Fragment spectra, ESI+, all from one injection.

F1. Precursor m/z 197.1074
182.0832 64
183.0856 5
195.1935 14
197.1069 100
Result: Likely formula C13H12N2 ([M+H]+, ion C13H13N2+). tR 5.2 min.
Ranked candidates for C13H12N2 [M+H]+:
  Ethylbeta-carboline, CCc1nccc2c1[nH]c1ccccc12: 0.13
  none of these: 0.87

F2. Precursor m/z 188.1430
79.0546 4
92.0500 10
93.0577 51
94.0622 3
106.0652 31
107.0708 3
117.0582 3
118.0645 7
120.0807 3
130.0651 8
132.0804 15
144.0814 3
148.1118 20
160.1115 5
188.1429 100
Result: Likely formula C13H17N ([M+H]+, ion C13H18N+). tR 7.4 min.
Annotated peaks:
  79.0546: C6H7+ (loss of C7H11N)
  92.0500: C6H6N+ (loss of C7H12)
  106.0652: C7H8N+ (loss of C6H10)
  118.0645: C8H8N+ (loss of C5H10)
  120.0807: C8H10N+ (loss of C5H8)
  130.0651: C9H8N+ (loss of C4H10)
  132.0804: C9H10N+ (loss of C4H8)
  144.0814: C10H10N+ (loss of C3H8)
  148.1118: C10H14N+ (loss of C3H4)
  160.1115: C11H14N+ (loss of C2H4)
  188.1429: precursor

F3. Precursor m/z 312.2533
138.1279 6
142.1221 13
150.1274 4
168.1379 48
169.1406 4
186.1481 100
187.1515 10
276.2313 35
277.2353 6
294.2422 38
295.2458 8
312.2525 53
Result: Likely formula C18H33NO3 ([M+H]+, ion C18H34NO3+). tR 5.5 min.
Annotated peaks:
  138.1279: C9H16N+ (loss of C9H18O3)
  142.1221: C8H16NO+ (loss of C10H18O2)
  150.1274: C10H16N+ (loss of C8H18O3)
  168.1379: C10H18NO+ (loss of C8H16O2)
  186.1481: C10H20NO2+ (loss of C8H14O)
  276.2313: C18H30NO+ (loss of 2 H2O)
  294.2422: C18H32NO2+ (loss of H2O)
  312.2525: precursor

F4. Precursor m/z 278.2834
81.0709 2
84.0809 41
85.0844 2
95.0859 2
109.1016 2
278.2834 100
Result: Ion formula C19H36N+; adduct and structure open. tR 8.6 min.
Ranked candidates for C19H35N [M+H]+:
  Perhexiline, C1CCC(C(CC2CCCCN2)C2CCCCC2)CC1: 0.18
  C=CCCCCCCCC1CCC2CCCCC(C)N12: 0.08
  277D 2,5-Pyrrolidine trans, C=CCCCCCCCC1CCC(CCCCC=C)N1: 0.05
  none of these: 0.69
Annotated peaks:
  81.0709: C6H9+ (loss of C13H27N)
  84.0809: C5H10N+ (loss of C14H26)
  95.0859: C7H11+ (loss of C12H25N)
  109.1016: C8H13+ (loss of C11H23N)
  278.2834: precursor

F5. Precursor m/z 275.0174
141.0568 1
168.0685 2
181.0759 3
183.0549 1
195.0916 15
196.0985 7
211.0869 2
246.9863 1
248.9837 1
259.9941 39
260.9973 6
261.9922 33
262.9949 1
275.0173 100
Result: Likely formula C13H11BrN2 ([M+H]+, ion C13H12BrN2+). tR 5.9 min.
Ranked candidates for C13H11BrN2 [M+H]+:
  7-bromo-1-ethyl-9H-pyrido[3,4-b]indole, CCc1nccc2c1[nH]c1cc(Br)ccc12: 0.20
  CCc1nccc2c1[nH]c1ccc(Br)cc12: 0.15
  none of these: 0.65
Annotated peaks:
  181.0759: C12H9N2+ (loss of CH3Br)
  195.0916: C13H11N2+ (loss of HBr)
  275.0173: precursor

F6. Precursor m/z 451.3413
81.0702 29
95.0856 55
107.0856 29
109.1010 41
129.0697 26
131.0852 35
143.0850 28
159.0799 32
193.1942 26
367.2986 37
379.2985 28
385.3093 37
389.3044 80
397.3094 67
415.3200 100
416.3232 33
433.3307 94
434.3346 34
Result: Ion formula C27H47O5+; adduct and structure open. tR 8.3 min.
Annotated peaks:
  81.0702: C6H9+
  95.0856: C7H11+
  107.0856: C8H11+
  109.1010: C8H13+
  129.0697: C10H9+
  131.0852: C10H11+
  143.0850: C11H11+
  159.0799: C11H11O+
  193.1942: C14H25+
  367.2986: C26H39O+ (loss of CH8O4)
  379.2985: C27H39O+ (loss of H8O4)
  385.3093: C26H41O2+ (loss of CH6O3)
  389.3044: C25H41O3+ (loss of C2H6O2)
  397.3094: C27H41O2+ (loss of 3 H2O)
  415.3200: C27H43O3+ (loss of 2 H2O)
  433.3307: C27H45O4+ (loss of H2O)

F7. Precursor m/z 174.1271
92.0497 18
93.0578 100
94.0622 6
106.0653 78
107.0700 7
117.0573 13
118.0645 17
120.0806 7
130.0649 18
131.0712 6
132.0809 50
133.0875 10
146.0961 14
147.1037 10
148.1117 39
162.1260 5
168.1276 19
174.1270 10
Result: Ion formula C12H16N+; adduct and structure open. tR 6.9 min.
Annotated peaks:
  92.0497: C6H6N+ (loss of C6H10)
  106.0653: C7H8N+ (loss of C5H8)
  118.0645: C8H8N+ (loss of C4H8)
  120.0806: C8H10N+ (loss of C4H6)
  130.0649: C9H8N+ (loss of C3H8)
  132.0809: C9H10N+ (loss of C3H6)
  146.0961: C10H12N+ (loss of C2H4)
  148.1117: C10H14N+ (loss of C2H2)
  174.1270: precursor

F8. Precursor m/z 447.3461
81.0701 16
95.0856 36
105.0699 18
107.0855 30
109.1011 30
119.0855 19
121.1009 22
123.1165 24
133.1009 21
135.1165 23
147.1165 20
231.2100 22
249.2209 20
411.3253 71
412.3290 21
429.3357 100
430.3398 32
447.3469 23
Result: Ion formula C28H47O4+; adduct and structure open. tR 9.1 min.
Annotated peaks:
  81.0701: C6H9+
  95.0856: C7H11+
  105.0699: C8H9+
  107.0855: C8H11+
  109.1011: C8H13+
  119.0855: C9H11+
  121.1009: C9H13+
  123.1165: C9H15+
  133.1009: C10H13+
  135.1165: C10H15+
  147.1165: C11H15+
  231.2100: C17H27+
  249.2209: C17H29O+ (loss of C11H18O3)
  411.3253: C28H43O2+ (loss of 2 H2O)
  429.3357: C28H45O3+ (loss of H2O)
  447.3469: precursor

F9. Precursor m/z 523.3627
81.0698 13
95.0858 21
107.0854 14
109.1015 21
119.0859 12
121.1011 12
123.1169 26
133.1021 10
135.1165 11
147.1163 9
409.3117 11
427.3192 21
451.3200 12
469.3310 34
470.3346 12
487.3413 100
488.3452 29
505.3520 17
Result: Ion formula C30H51O7+; adduct and structure open. tR 7.3 min.
Annotated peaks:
  81.0698: C6H9+
  95.0858: C7H11+
  107.0854: C8H11+
  109.1015: C8H13+
  119.0859: C9H11+
  121.1011: C9H13+
  123.1169: C9H15+
  133.1021: C10H13+
  135.1165: C10H15+
  147.1163: C11H15+
  409.3117: C28H41O2+ (loss of C2H10O5)
  427.3192: C28H43O3+ (loss of C2H8O4)
  451.3200: C30H43O3+ (loss of H8O4)
  469.3310: C30H45O4+ (loss of 3 H2O)
  487.3413: C30H47O5+ (loss of 2 H2O)
  505.3520: C30H49O6+ (loss of H2O)

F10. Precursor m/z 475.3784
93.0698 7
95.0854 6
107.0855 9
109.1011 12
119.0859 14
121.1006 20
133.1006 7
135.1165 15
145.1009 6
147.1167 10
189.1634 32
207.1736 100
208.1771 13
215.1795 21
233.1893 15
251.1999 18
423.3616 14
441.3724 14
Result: Ion formula C30H51O4+; adduct and structure open. tR 7.8 min.
Annotated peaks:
  93.0698: C7H9+
  95.0854: C7H11+
  107.0855: C8H11+
  109.1011: C8H13+
  119.0859: C9H11+
  121.1006: C9H13+
  133.1006: C10H13+
  135.1165: C10H15+
  145.1009: C11H13+
  147.1167: C11H15+
  189.1634: C14H21+
  207.1736: C14H23O+
  215.1795: C16H23+
  233.1893: C16H25O+
  251.1999: C16H27O2+

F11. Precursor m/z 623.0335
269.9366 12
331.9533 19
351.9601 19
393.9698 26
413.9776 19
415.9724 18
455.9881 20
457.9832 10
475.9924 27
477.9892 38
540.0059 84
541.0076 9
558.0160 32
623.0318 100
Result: No annotation. tR 5.4 min.

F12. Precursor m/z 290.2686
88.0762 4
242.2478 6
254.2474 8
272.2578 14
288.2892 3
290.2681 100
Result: Likely formula C16H35NO3 ([M+H]+, ion C16H36NO3+). tR 8.1 min.
Annotated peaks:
  88.0762: C4H10NO+
  242.2478: C15H32NO+ (loss of CH4O2)
  254.2474: C16H32NO+ (loss of 2 H2O)
  272.2578: C16H34NO2+ (loss of H2O)
  290.2681: precursor

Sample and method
Sample origin: Lamellodysidea (sponge)
Sample metadata: extract: dichloromethane-methanol (1:1); method: C18 reversed phase, positive ESI, Bruker ImpactII Qq-TOF; material: frozen sponge tissue; setting: Solomon Islands
Title: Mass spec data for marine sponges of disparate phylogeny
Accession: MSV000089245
